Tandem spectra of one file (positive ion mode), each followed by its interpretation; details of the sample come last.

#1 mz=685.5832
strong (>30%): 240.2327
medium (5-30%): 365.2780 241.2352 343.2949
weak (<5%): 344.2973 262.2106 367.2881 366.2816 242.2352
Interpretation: The ion is C38H77N4O6+. RT = 6.1 min.
Possible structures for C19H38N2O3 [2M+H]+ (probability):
Lauramidopropyl betaine, CCCCCCCCCCCC(=O)NCCC[N+](C)(C)CC(=O)[O-]: 0.30
other: 0.70
Fragment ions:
343.2949 C19H39N2O3+
240.2327 C15H30NO+

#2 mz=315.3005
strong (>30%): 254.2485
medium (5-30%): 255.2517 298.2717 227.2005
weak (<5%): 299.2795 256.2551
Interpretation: Likely formula C18H38N2O2 ([M+H]+, ion C18H39N2O2+). RT = 6.8 min.
Possible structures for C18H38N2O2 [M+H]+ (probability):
N-[2-(2-hydroxyethylamino)ethyl]tetradecanamide, CCCCCCCCCCCCCC(=O)NCCNCCO: 0.30
N-(2-aminoethyl)-N-(2-hydroxyethyl)tetradecanamide, CCCCCCCCCCCCCC(=O)N(CCN)CCO: 0.07
other: 0.63
Fragment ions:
298.2717 C18H36NO2+ (NH3 lost)
254.2485 C16H32NO+ (C2H7NO lost)
227.2005 C14H27O2+ (C4H12N2 lost)

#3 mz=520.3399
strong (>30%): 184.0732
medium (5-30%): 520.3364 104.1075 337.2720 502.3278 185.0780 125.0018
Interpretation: LPC 18:2, C26H50NO7P, [M+H]+; lysophosphatidylcholine by its class-specific fragments. RT = 7.4 min.
Fragment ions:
520.3364 C26H51NO7P+ precursor
502.3278 C26H49NO6P+ (H2O lost)
337.2720 C21H37O3+ (C5H14NO4P lost)
184.0732 C5H15NO4P+
104.1075 C5H14NO+

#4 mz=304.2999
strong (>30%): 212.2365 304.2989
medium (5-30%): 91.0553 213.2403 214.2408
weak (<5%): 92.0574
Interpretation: [M]+ of C21H38N: Benzododecinium, CCCCCCCCCCCC[N+](C)(C)Cc1ccccc1, or an isomer much like it. Likely class: Benzene and substituted derivatives. RT = 7.6 min.
Possible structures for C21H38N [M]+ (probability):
Benzododecinium, CCCCCCCCCCCC[N+](C)(C)Cc1ccccc1: 0.97
other: 0.03
Fragment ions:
304.2989 C21H38N+ precursor
212.2365 C14H30N+ (C7H8 lost)
91.0553 C7H7+

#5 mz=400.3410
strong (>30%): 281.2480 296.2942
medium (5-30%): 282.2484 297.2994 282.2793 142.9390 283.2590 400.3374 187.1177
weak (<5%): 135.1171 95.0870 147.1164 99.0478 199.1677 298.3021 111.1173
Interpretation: The ion is C23H46NO4+. RT = 7.6 min.
Fragment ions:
400.3374 C23H46NO4+ precursor
296.2942 C19H38NO+ (C4H8O3 lost)
282.2793 C18H36NO+ (C5H10O3 lost)
281.2480 C18H33O2+ (C5H13NO2 lost)
135.1171 C10H15+

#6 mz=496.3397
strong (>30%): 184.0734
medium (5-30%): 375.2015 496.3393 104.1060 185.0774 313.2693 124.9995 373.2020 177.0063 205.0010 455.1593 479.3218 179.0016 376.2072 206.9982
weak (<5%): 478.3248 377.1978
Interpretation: Fragments are those of a lysophosphatidylcholine. Mass fits LPC 16:0, C24H50NO7P, as [M+H]+. RT = 7.7 min.
Fragment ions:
496.3393 C24H51NO7P+ precursor
478.3248 C24H49NO6P+ (H2O lost)
124.9995 C2H6O4P+
104.1060 C5H14NO+

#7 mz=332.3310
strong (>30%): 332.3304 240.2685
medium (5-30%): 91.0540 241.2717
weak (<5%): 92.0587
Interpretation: [M]+ of C23H42N: Benzyl-dimethyl-tetradecylammonium, CCCCCCCCCCCCCC[N+](C)(C)Cc1ccccc1, or an isomer much like it. Likely class: Benzene and substituted derivatives. RT = 8.3 min.
Possible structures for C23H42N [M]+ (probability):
Benzyl-dimethyl-tetradecylammonium, CCCCCCCCCCCCCC[N+](C)(C)Cc1ccccc1: 0.97
other: 0.03
Fragment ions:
332.3304 C23H42N+ precursor
240.2685 C16H34N+ (C7H8 lost)
91.0540 C7H7+

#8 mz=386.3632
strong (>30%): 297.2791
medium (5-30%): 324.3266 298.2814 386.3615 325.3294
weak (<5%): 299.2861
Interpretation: The ion is C23H48NO3+. Likely class: Fatty Acyls. RT = 8.5 min.
Fragment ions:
386.3615 C23H48NO3+ precursor
324.3266 C21H42NO+ (C2H6O2 lost)
297.2791 C19H37O2+ (C4H11NO lost)

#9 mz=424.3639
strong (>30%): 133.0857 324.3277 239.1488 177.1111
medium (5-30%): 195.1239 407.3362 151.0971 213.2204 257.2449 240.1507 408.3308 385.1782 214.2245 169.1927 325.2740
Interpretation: The ion is C22H50NO6+. Likely class: Organooxygen compounds. RT = 8.6 min.
Fragment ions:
408.3308 C21H46NO6+ (CH4 lost)
407.3362 C22H47O6+ (NH3 lost)
325.2740 C20H37O3+ (C2H13NO3 lost)
324.3277 C21H42NO+ (CH8O5 lost)
239.1488 C10H23O6+ (C12H27N lost)
213.2204 C14H29O+
195.1239 C8H19O5+
151.0971 C6H15O4+

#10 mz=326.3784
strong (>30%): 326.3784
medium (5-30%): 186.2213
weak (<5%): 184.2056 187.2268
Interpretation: [M]+ of C22H48N: Didecyl-dimethylammonium, CCCCCCCCCC[N+](C)(C)CCCCCCCCCC, or an isomer much like it. RT = 8.7 min.
Possible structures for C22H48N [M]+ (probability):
Didecyl-dimethylammonium, CCCCCCCCCC[N+](C)(C)CCCCCCCCCC: 0.96
other: 0.04
Fragment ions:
326.3784 C22H48N+ precursor
186.2213 C12H28N+ (C10H20 lost)
184.2056 C12H26N+ (C10H22 lost)

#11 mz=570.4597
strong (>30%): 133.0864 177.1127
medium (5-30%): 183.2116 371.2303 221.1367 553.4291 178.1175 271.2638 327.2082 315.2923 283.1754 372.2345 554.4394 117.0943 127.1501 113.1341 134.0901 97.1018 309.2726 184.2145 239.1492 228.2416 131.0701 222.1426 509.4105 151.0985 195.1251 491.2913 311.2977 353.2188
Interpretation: Likely formula C29H60O9 ([M+NH4]+, ion C29H64NO9+). Likely class: Organooxygen compounds. RT = 9.0 min.
Possible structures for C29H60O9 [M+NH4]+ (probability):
CCCCCCCCCCCCCOCCOCCOCCOCCOCCOCCOCCOCCO: 0.28
CC(C)CCCCCCCCCCOCCOCCOCCOCCOCCOCCOCCOCCO: 0.10
other: 0.62
Fragment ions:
553.4291 C29H61O9+ (NH3 lost)
509.4105 C27H57O8+ (C2H7NO lost)
371.2303 C16H35O9+ (C13H29N lost)
311.2977 C20H39O2+
283.1754 C12H27O7+
271.2638 C17H35O2+
239.1492 C10H23O6+
183.2116 C13H27+
131.0701 C6H11O3+
113.1341 C8H17+
97.1018 C7H13+

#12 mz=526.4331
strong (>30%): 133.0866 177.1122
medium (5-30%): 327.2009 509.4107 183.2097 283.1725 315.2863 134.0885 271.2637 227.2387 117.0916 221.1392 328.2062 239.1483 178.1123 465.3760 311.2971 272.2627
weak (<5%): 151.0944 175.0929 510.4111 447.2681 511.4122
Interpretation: Likely formula C27H56O8 ([M+NH4]+, ion C27H60NO8+). Likely class: Organooxygen compounds. RT = 9.1 min.
Possible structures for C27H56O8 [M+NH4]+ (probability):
CCCCCCCCCCCCCOCCOCCOCCOCCOCCOCCOCCO: 0.23
CC(C)CCCCCCCCCCOCCOCCOCCOCCOCCOCCOCCO: 0.15
other: 0.62
Fragment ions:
465.3760 C25H53O7+ (C2H7NO lost)
327.2009 C14H31O8+ (C13H29N lost)
283.1725 C12H27O7+
271.2637 C17H35O2+
239.1483 C10H23O6+
227.2387 C15H31O+
183.2097 C13H27+
117.0916 C6H13O2+

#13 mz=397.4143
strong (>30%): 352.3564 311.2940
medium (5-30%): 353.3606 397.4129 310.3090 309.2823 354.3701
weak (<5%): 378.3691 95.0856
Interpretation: Likely formula C25H52N2O ([M+H]+, ion C25H53N2O+). RT = 9.4 min.
Possible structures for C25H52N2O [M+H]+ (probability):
N-[3-(dimethylamino)propyl]icosanamide, CCCCCCCCCCCCCCCCCCCC(=O)NCCCN(C)C: 0.48
other: 0.52
Fragment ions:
397.4129 C25H53N2O+ precursor
354.3701 C23H48NO+ (C2H5N lost)
352.3564 C23H46NO+ (C2H7N lost)
310.3090 C20H40NO+ (C5H13N lost)
95.0856 C7H11+

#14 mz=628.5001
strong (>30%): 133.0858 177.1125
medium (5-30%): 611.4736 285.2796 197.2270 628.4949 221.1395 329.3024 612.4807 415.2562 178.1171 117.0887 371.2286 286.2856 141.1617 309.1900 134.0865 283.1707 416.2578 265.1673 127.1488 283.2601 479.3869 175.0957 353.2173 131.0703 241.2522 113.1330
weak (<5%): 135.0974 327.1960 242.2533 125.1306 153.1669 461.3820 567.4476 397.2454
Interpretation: Likely formula C32H66O10 ([M+NH4]+, ion C32H70NO10+). RT = 9.4 min.
Possible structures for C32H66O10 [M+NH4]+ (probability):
CCCCCCCCCCCCCCOCCOCCOCCOCCOCCOCCOCCOCCOCCO: 0.49
other: 0.51
Fragment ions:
628.4949 C32H70NO10+ precursor
611.4736 C32H67O10+ (NH3 lost)
567.4476 C30H63O9+ (C2H7NO lost)
415.2562 C18H39O10+
371.2286 C16H35O9+
329.3024 C20H41O3+
309.1900 C14H29O7+
285.2796 C18H37O2+
283.2601 C18H35O2+
283.1707 C19H23O2+
241.2522 C16H33O+
197.2270 C14H29+
175.0957 C8H15O4+
131.0703 C6H11O3+
127.1488 C9H19+
125.1306 C9H17+
113.1330 C8H17+

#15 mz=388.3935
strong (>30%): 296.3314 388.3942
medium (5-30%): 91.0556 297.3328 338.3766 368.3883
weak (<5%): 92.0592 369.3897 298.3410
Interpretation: [M]+ of C27H50N: N-Benzyldimethylstearyl ammonium, CCCCCCCCCCCCCCCCCC[N+](C)(C)Cc1ccccc1, or an isomer much like it. Likely class: Benzene and substituted derivatives. RT = 9.9 min.
Possible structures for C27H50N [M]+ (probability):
N-Benzyldimethylstearyl ammonium, CCCCCCCCCCCCCCCCCC[N+](C)(C)Cc1ccccc1: 0.91
other: 0.09
Fragment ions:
388.3942 C27H50N+ precursor
338.3766 C23H48N+ (C4H2 lost)
296.3314 C20H42N+ (C7H8 lost)
91.0556 C7H7+

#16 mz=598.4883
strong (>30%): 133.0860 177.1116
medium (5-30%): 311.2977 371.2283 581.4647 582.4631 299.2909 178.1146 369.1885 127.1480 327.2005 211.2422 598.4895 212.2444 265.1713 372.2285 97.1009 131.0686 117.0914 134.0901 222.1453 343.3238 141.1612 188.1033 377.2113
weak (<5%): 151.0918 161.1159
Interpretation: Likely formula C31H64O9 ([M+NH4]+, ion C31H68NO9+). Likely class: Organooxygen compounds. RT = 10.0 min.
Possible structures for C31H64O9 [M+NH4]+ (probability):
CCCCCCCCCCCCCCCOCCOCCOCCOCCOCCOCCOCCOCCO: 0.39
CC(C)CCCC(C)CCCC(C)CCOCCOCCOCCOCCOCCOCCOCCOCCO: 0.05
other: 0.56
Fragment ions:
598.4895 C31H68NO9+ precursor
582.4631 C30H64NO9+ (CH4 lost)
581.4647 C31H65O9+ (NH3 lost)
371.2283 C16H35O9+
327.2005 C14H31O8+
311.2977 C20H39O2+
299.2909 C19H39O2+
211.2422 C15H31+
161.1159 C8H17O3+
131.0686 C6H11O3+
127.1480 C9H19+
117.0914 C6H13O2+
97.1009 C7H13+

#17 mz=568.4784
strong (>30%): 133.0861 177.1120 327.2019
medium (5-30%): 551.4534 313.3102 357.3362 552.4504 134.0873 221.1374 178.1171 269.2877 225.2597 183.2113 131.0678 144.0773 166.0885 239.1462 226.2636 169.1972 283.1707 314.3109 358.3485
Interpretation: Likely formula C30H62O8 ([M+NH4]+, ion C30H66NO8+). Likely class: Organooxygen compounds. RT = 10.4 min.
Possible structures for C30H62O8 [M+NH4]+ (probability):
CCCCCCCCCCCCCCCCOCCOCCOCCOCCOCCOCCOCCO: 0.48
other: 0.52
Fragment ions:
552.4504 C29H62NO8+ (CH4 lost)
551.4534 C30H63O8+ (NH3 lost)
327.2019 C14H31O8+
239.1462 C10H23O6+
225.2597 C16H33+
183.2113 C13H27+

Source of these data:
Species named by the depositors: Homo sapiens
MS platform: maXis
Material: child mattress dust
Health: no asthma
Dataset: Mattress Dust
